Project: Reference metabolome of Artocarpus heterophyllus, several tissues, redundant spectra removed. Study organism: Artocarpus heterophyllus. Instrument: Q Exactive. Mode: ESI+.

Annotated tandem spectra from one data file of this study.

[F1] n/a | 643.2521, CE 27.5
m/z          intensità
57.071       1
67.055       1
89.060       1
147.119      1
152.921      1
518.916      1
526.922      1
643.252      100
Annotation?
Unknown.

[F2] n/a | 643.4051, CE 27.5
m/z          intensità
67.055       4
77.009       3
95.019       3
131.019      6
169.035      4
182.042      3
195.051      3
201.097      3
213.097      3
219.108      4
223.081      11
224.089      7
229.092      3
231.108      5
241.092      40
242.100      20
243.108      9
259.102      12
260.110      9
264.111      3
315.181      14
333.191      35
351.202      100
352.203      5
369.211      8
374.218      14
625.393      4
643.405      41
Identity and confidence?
Unknown.

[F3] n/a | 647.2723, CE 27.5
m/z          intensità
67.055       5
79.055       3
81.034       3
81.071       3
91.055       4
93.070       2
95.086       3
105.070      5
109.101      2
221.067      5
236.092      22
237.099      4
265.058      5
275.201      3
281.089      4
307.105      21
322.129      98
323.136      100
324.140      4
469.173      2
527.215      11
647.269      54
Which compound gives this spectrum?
No confident match or formula.

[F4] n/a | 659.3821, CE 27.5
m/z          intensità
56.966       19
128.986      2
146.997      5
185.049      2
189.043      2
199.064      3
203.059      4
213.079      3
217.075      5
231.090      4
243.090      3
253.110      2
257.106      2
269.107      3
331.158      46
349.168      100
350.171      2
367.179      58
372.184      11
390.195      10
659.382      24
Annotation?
Unassigned.

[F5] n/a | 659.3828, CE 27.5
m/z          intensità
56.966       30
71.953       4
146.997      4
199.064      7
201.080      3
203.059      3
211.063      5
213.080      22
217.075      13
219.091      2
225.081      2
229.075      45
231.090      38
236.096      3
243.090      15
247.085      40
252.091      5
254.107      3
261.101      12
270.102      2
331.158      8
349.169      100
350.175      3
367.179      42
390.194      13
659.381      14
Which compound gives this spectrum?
Not annotated.

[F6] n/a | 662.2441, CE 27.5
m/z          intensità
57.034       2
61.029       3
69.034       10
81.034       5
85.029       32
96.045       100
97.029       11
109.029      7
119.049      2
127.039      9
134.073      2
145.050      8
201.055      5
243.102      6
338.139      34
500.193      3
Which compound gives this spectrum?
The ion is C32H40NO14+. Estimated probability 0.97.
Annotated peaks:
- m/z 69.034 C4H5O+
- m/z 81.034 C5H5O+
- m/z 85.029 C4H5O2+
- m/z 96.045 C5H6NO+
- m/z 97.029 C5H5O2+
- m/z 109.029 C6H5O2+
- m/z 127.039 C6H7O3+
- m/z 145.050 C6H9O4+
- m/z 201.055 C12H9O3+
- m/z 243.102 C15H15O3+
- m/z 338.139 C20H20NO4+

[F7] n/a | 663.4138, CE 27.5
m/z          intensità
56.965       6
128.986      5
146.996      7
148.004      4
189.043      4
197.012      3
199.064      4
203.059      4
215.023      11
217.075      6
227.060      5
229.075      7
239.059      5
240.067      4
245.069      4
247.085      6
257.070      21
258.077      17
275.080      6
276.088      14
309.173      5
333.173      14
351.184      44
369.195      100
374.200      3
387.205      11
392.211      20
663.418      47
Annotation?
No annotation.

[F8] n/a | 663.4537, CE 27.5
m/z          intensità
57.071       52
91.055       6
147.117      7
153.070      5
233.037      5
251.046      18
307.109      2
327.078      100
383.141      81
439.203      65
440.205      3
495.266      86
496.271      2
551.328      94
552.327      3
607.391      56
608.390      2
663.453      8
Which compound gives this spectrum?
Not annotated.

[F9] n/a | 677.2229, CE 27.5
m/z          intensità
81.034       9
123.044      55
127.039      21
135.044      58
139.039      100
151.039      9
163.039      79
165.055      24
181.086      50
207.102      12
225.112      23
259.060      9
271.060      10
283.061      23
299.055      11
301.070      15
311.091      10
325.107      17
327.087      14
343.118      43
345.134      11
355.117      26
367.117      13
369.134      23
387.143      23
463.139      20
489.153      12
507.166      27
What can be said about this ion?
Ion C36H37O13+, likely [M+H]+ of C36H36O13; structure open. Estimated probability 0.94.
Annotated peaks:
- m/z 81.034 C5H5O+
- m/z 123.044 C7H7O2+
- m/z 127.039 C6H7O3+
- m/z 135.044 C8H7O2+
- m/z 139.039 C7H7O3+
- m/z 151.039 C8H7O3+
- m/z 163.039 C9H7O3+
- m/z 165.055 C9H9O3+
- m/z 181.086 C10H13O3+
- m/z 207.102 C12H15O3+
- m/z 225.112 C12H17O4+
- m/z 259.060 C14H11O5+
- m/z 271.060 C15H11O5+
- m/z 283.061 C16H11O5+
- m/z 299.055 C16H11O6+
- m/z 301.070 C16H13O6+
- m/z 311.091 C18H15O5+
- m/z 325.107 C19H17O5+
- m/z 327.087 C18H15O6+
- m/z 343.118 C19H19O6+
- m/z 345.134 C19H21O6+
- m/z 355.117 C20H19O6+
- m/z 369.134 C21H21O6+
- m/z 387.143 C21H23O7+
- m/z 463.139 C26H23O8+
- m/z 507.166 C28H27O9+ loss of C8H10O4

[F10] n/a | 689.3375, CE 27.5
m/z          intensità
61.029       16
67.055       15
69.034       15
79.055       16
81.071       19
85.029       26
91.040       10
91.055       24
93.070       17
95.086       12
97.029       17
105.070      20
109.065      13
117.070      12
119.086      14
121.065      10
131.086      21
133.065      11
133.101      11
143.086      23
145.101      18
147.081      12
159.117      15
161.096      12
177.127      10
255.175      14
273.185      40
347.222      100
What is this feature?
The ion is C33H53O15+. Estimated probability 0.92.
Annotated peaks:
- m/z 61.029 C2H5O2+
- m/z 67.055 C5H7+
- m/z 69.034 C4H5O+
- m/z 79.055 C6H7+
- m/z 81.071 C6H9+
- m/z 85.029 C4H5O2+
- m/z 91.040 C3H7O3+
- m/z 91.055 C7H7+
- m/z 93.070 C7H9+
- m/z 95.086 C7H11+
- m/z 97.029 C5H5O2+
- m/z 105.070 C8H9+
- m/z 109.065 C7H9O+
- m/z 117.070 C9H9+
- m/z 119.086 C9H11+
- m/z 121.065 C8H9O+
- m/z 131.086 C10H11+
- m/z 133.065 C9H9O+
- m/z 133.101 C10H13+
- m/z 143.086 C11H11+
- m/z 145.101 C11H13+
- m/z 147.081 C10H11O+
- m/z 159.117 C12H15+
- m/z 161.096 C11H13O+
- m/z 177.127 C12H17O+
- m/z 255.175 C18H23O+
- m/z 273.185 C18H25O2+
- m/z 347.222 C21H31O4+

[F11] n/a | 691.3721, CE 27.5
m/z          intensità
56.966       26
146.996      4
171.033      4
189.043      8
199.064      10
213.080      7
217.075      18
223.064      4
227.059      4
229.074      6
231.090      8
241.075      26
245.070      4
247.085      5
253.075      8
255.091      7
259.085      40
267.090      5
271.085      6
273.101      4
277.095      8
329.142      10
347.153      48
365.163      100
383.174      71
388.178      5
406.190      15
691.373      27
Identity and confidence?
No confident match or formula.

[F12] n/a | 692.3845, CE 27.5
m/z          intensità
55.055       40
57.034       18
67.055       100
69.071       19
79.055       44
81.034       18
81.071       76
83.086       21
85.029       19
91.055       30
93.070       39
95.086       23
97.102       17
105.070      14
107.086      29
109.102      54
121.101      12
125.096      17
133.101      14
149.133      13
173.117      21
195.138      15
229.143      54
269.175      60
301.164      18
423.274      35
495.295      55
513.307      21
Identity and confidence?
Ion C33H58NO14+, likely [M+NH4]+ of C33H54O14; structure open. Estimated probability 0.95.
Annotated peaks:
- m/z 55.055 C4H7+
- m/z 57.034 C3H5O+
- m/z 67.055 C5H7+
- m/z 69.071 C5H9+
- m/z 79.055 C6H7+
- m/z 81.034 C5H5O+
- m/z 81.071 C6H9+
- m/z 83.086 C6H11+
- m/z 85.029 C4H5O2+
- m/z 91.055 C7H7+
- m/z 93.070 C7H9+
- m/z 95.086 C7H11+
- m/z 97.102 C7H13+
- m/z 105.070 C8H9+
- m/z 107.086 C8H11+
- m/z 109.102 C8H13+
- m/z 121.101 C9H13+
- m/z 125.096 C8H13O+
- m/z 133.101 C10H13+
- m/z 149.133 C11H17+
- m/z 173.117 C9H17O3+
- m/z 195.138 C12H19O2+
- m/z 229.143 C12H21O4+
- m/z 269.175 C15H25O4+
- m/z 301.164 C15H25O6+
- m/z 423.274 C24H39O6+
- m/z 495.295 C27H43O8+ loss of C6H15NO6
- m/z 513.307 C27H45O9+ loss of C6H13NO5

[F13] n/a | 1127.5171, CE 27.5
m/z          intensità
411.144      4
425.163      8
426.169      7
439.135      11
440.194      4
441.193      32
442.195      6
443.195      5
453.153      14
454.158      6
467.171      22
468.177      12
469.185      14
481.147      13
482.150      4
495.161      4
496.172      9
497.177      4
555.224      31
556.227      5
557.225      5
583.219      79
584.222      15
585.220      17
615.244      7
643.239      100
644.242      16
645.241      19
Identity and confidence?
No confident match or formula.
